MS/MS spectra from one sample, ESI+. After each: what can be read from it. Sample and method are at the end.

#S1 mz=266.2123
266.2124:0.070 <C16H28NO2+ (precursor)>;238.2175:0.080 <C15H28NO+ loss of CO>;224.2005:0.401 <C14H26NO+ loss of C2H2O>;196.2060:1.000 <C13H26N+ loss of C3H2O2>;179.1799:0.070 <C13H23+ loss of C3H5NO2>;163.8814:0.062;143.1477:0.054;133.0880:0.054;97.1024:0.064;95.0862:0.115 <C7H11+>;69.0712:0.052
ID: Ion formula C16H28NO2+; adduct and structure open. Estimated probability 0.93. Eluted at 65.7 min.

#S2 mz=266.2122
224.2004:0.420 <C14H26NO+ loss of C2H2O>;196.2061:1.000 <C13H26N+ loss of C3H2O2>;192.9535:0.071;179.1808:0.071;109.1015:0.113 <C8H13+>;82.0232:0.064;81.0706:0.089 <C6H9+>;74.0972:0.069 <C4H12N+>
ID: Ion formula C16H28NO2+; adduct and structure open. Estimated probability 0.93. Eluted at 66.0 min.

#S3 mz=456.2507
439.2217:0.065;369.3603:0.043;276.1960:0.118 <C17H26NO2+>;259.1694:0.410 <C17H23O2+>;220.9563:0.041;181.0607:1.000 <C8H9N2O3+>;113.1009:0.036;74.0131:0.044;62.9185:0.037
ID: Ion formula C25H34N3O5+; adduct and structure open. Estimated probability 1.00. Eluted at 65.7 min.

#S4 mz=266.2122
266.2103:0.084 <C16H28NO2+ (precursor)>;248.1995:0.078;238.2166:0.087 <C15H28NO+ loss of CO>;227.9671:0.068;224.2010:0.590 <C14H26NO+ loss of C2H2O>;196.2059:1.000 <C13H26N+ loss of C3H2O2>;189.1420:0.061;179.1796:0.122 <C13H23+ loss of C3H5NO2>;138.8858:0.062;95.0858:0.089 <C7H11+>;91.9012:0.061;91.8770:0.063;81.0707:0.072 <C6H9+>;60.0452:0.089 <C2H6NO+>
ID: Ion formula C16H28NO2+; adduct and structure open. Estimated probability 0.93. Eluted at 66.0 min.

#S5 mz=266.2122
248.2008:0.090 <C16H26NO+ loss of H2O>;224.2008:0.524 <C14H26NO+ loss of C2H2O>;196.2059:1.000 <C13H26N+ loss of C3H2O2>;179.1791:0.106 <C13H23+ loss of C3H5NO2>;145.9654:0.054;109.1016:0.096 <C8H13+>;95.0862:0.067 <C7H11+>;81.0705:0.060 <C6H9+>;74.0975:0.071;65.0606:0.058
ID: Ion formula C16H28NO2+; adduct and structure open. Estimated probability 0.93. Eluted at 66.0 min.

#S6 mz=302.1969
267.1593:0.176 <C15H23O4+ loss of H2O + NH3>;253.1429:0.144 <C14H21O4+ loss of CH7NO>;225.1480:0.281 <C13H21O3+ loss of C2H7NO2>;211.1330:0.189 <C12H19O3+ loss of C3H9NO2>;207.1378:0.102 <C13H19O2+ loss of C2H9NO3>;203.1485:0.045;197.1534:0.106 <C12H21O2+>;195.0198:0.051;179.1431:0.124 <C12H19O+>;169.0857:0.187 <C9H13O3+>;167.1066:0.147 <C10H15O2+>;165.1269:0.073 <C11H17O+>;151.0754:0.057 <C9H11O2+>;145.8834:0.045;139.0747:0.052 <C8H11O2+>;134.1744:0.051;91.8775:0.081;57.0709:1.000 <C4H9+>;57.0371:0.042
ID: C15H28NO5+; most likely C15H24O5 as [M+NH4]+. No structure assigned. Estimated probability 0.97. Eluted at 66.7 min.

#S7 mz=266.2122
266.2100:0.092 <C16H28NO2+ (precursor)>;238.2164:0.101 <C15H28NO+ loss of CO>;224.2010:0.531 <C14H26NO+ loss of C2H2O>;197.1898:0.057 <C13H25O+ loss of C3H3NO>;196.2061:1.000 <C13H26N+ loss of C3H2O2>;179.1787:0.064 <C13H23+ loss of C3H5NO2>;123.1162:0.061 <C9H15+>;109.1013:0.094 <C8H13+>;97.1016:0.067 <C7H13+>;95.1187:0.060;74.0971:0.052 <C4H12N+>
ID: Ion formula C16H28NO2+; adduct and structure open. Estimated probability 0.93. Eluted at 65.7 min.

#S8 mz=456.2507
439.2267:0.118;362.2710:0.071;331.6647:0.061;276.1970:0.088 <C17H26NO2+>;259.1697:0.467 <C17H23O2+>;181.0608:1.000 <C8H9N2O3+>;91.8776:0.074;56.9248:0.055;54.9021:0.055;52.9063:0.062
ID: Ion formula C25H34N3O5+; adduct and structure open. Estimated probability 1.00. Eluted at 65.9 min.

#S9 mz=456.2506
439.2241:0.102 <C25H31N2O5+ loss of NH3>;380.7713:0.059;326.9975:0.059;293.3167:0.053;259.1697:0.408 <C17H23O2+>;181.0607:1.000 <C8H9N2O3+>
ID: Ion formula C25H34N3O5+; adduct and structure open. Estimated probability 1.00. Eluted at 65.9 min.

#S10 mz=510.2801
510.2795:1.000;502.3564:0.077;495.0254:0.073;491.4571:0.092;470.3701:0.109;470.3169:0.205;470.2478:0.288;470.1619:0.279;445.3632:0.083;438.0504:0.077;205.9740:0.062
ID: Not annotated. Eluted at 66.8 min.

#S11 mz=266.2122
266.2120:0.097 <C16H28NO2+ (precursor)>;248.2004:0.071 <C16H26NO+ loss of H2O>;238.2170:0.104 <C15H28NO+ loss of CO>;224.2002:0.507 <C14H26NO+ loss of C2H2O>;196.2061:1.000 <C13H26N+ loss of C3H2O2>;179.1801:0.073 <C13H23+ loss of C3H5NO2>;155.0710:0.089;116.0868:0.047;109.1023:0.066;95.0863:0.068 <C7H11+>;56.0068:0.043;53.0570:0.044
ID: Ion formula C16H28NO2+; adduct and structure open. Estimated probability 0.93. Eluted at 65.6 min.

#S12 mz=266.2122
266.2115:0.149 <C16H28NO2+ (precursor)>;224.2006:0.628 <C14H26NO+ loss of C2H2O>;196.2059:1.000 <C13H26N+ loss of C3H2O2>;179.1790:0.096 <C13H23+ loss of C3H5NO2>;155.0701:0.133;109.1014:0.103 <C8H13+>;95.0863:0.072 <C7H11+>;53.0345:0.058
ID: Ion formula C16H28NO2+; adduct and structure open. Estimated probability 0.93. Eluted at 65.6 min.

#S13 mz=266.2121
266.2116:0.084 <C16H28NO2+ (precursor)>;238.2172:0.068 <C15H28NO+ loss of CO>;224.2009:0.484 <C14H26NO+ loss of C2H2O>;219.0927:0.061;196.2062:1.000 <C13H26N+ loss of C3H2O2>;179.1786:0.081;110.0972:0.055 <C7H12N+>;91.8771:0.105;81.0705:0.068 <C6H9+>;70.0889:0.062;58.0092:0.049
ID: Ion formula C16H28NO2+; adduct and structure open. Estimated probability 0.93. Eluted at 65.8 min.

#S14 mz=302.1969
279.2610:0.043;267.1604:0.209;253.1442:0.201 <C14H21O4+ loss of CH7NO>;246.9519:0.043;225.1482:0.223 <C13H21O3+ loss of C2H7NO2>;211.1329:0.270 <C12H19O3+ loss of C3H9NO2>;207.1379:0.078 <C13H19O2+ loss of C2H9NO3>;197.1535:0.146 <C12H21O2+>;186.1543:0.044;179.1428:0.115 <C12H19O+>;169.0857:0.219 <C9H13O3+>;167.1066:0.233 <C10H15O2+>;151.0753:0.047 <C9H11O2+>;141.0905:0.056 <C8H13O2+>;139.0756:0.067 <C8H11O2+>;57.0708:1.000 <C4H9+>
ID: C15H28NO5+; most likely C15H24O5 as [M+NH4]+. No structure assigned. Estimated probability 0.98. Eluted at 66.8 min.

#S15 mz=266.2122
266.2115:0.093 <C16H28NO2+ (precursor)>;238.2151:0.085;224.2003:0.408 <C14H26NO+ loss of C2H2O>;196.2057:1.000 <C13H26N+ loss of C3H2O2>;155.0710:0.081;95.0861:0.142 <C7H11+>;91.8766:0.132;50.0297:0.055
ID: Ion formula C16H28NO2+; adduct and structure open. Estimated probability 0.93. Eluted at 65.6 min.

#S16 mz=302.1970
293.2080:0.067;267.1591:0.237 <C15H23O4+ loss of H2O + NH3>;253.1436:0.264 <C14H21O4+ loss of CH7NO>;225.1478:0.141 <C13H21O3+ loss of C2H7NO2>;211.1324:0.204 <C12H19O3+ loss of C3H9NO2>;207.1380:0.113 <C13H19O2+ loss of C2H9NO3>;197.1533:0.122 <C12H21O2+>;179.1423:0.091 <C12H19O+>;169.0860:0.217 <C9H13O3+>;167.1066:0.292 <C10H15O2+>;151.0757:0.075 <C9H11O2+>;111.0810:0.074 <C7H11O+>;91.8828:0.075;75.9825:0.055;57.0709:1.000 <C4H9+>
ID: C15H28NO5+; most likely C15H24O5 as [M+NH4]+. No structure assigned. Estimated probability 0.98. Eluted at 66.7 min.

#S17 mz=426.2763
408.2685:0.070;394.2492:0.395 <C24H32N3O2+ loss of CH4O>;377.2227:0.347 <C24H29N2O2+ loss of CH7NO>;364.6650:0.044;351.2428:0.072 <C23H31N2O+ loss of C2H5NO2>;349.2262:0.149;248.2006:1.000 <C16H26NO+>;219.0771:0.071 <C11H11N2O3+>;192.1382:0.324 <C12H18NO+>;177.0657:0.057 <C9H9N2O2+>;175.0867:0.041 <C10H11N2O+>;131.9347:0.037;92.0924:0.038;83.9101:0.032;76.9102:0.033;67.0032:0.031
ID: C25H36N3O3+; most likely C25H35N3O3 as [M+H]+. No structure assigned. Estimated probability 0.87. Eluted at 66.7 min.

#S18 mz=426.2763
408.2650:0.109 <C25H34N3O2+ loss of H2O>;394.2494:0.357 <C24H32N3O2+ loss of CH4O>;377.2231:0.331 <C24H29N2O2+ loss of CH7NO>;349.2277:0.124 <C23H29N2O+ loss of C2H7NO2>;318.1724:0.060;274.1607:0.059;248.2008:1.000 <C16H26NO+>;219.0768:0.146 <C11H11N2O3+>;209.8676:0.065;192.1383:0.274 <C12H18NO+>;55.0673:0.058
ID: C25H36N3O3+; most likely C25H35N3O3 as [M+H]+. No structure assigned. Estimated probability 0.87. Eluted at 66.6 min.

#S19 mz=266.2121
266.2121:0.135 <C16H28NO2+ (precursor)>;263.2686:0.065;238.2170:0.065 <C15H28NO+ loss of CO>;224.2006:0.476 <C14H26NO+ loss of C2H2O>;196.2059:1.000 <C13H26N+ loss of C3H2O2>;155.0701:0.078;108.0390:0.058;95.0864:0.076 <C7H11+>;81.0706:0.076 <C6H9+>
ID: Ion formula C16H28NO2+; adduct and structure open. Estimated probability 0.93. Eluted at 65.6 min.

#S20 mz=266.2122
266.2121:0.116 <C16H28NO2+ (precursor)>;238.2158:0.083;224.2005:0.569 <C14H26NO+ loss of C2H2O>;196.2059:1.000 <C13H26N+ loss of C3H2O2>;109.1015:0.061 <C8H13+>;97.1025:0.057
ID: Ion formula C16H28NO2+; adduct and structure open. Estimated probability 0.93. Eluted at 65.8 min.

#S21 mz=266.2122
266.2120:0.079 <C16H28NO2+ (precursor)>;238.2168:0.077 <C15H28NO+ loss of CO>;224.2004:0.500 <C14H26NO+ loss of C2H2O>;197.1898:0.060 <C13H25O+ loss of C3H3NO>;196.2060:1.000 <C13H26N+ loss of C3H2O2>;179.1799:0.078 <C13H23+ loss of C3H5NO2>;155.0697:0.113;97.1016:0.040;95.0860:0.065 <C7H11+>;90.0051:0.045;81.0704:0.046 <C6H9+>;74.0973:0.053 <C4H12N+>;60.0455:0.051
ID: Ion formula C16H28NO2+; adduct and structure open. Estimated probability 0.93. Eluted at 65.5 min.

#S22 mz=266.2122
266.2116:0.114 <C16H28NO2+ (precursor)>;238.2167:0.094 <C15H28NO+ loss of CO>;224.2011:0.590 <C14H26NO+ loss of C2H2O>;197.1899:0.049 <C13H25O+ loss of C3H3NO>;196.2060:1.000 <C13H26N+ loss of C3H2O2>;155.0699:0.109;118.0827:0.041;109.1013:0.075 <C8H13+>;97.1020:0.045 <C7H13+>;95.0857:0.068 <C7H11+>;74.0973:0.078 <C4H12N+>;61.9265:0.044;60.0453:0.044 <C2H6NO+>
ID: Ion formula C16H28NO2+; adduct and structure open. Estimated probability 0.93. Eluted at 65.5 min.

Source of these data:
Organism or sample type: Streptomyces coelicolor
MS platform: Diones UltiMate 3000
Preparation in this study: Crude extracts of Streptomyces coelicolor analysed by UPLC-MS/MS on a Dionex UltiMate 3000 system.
Study: Streptomyces data August 2019
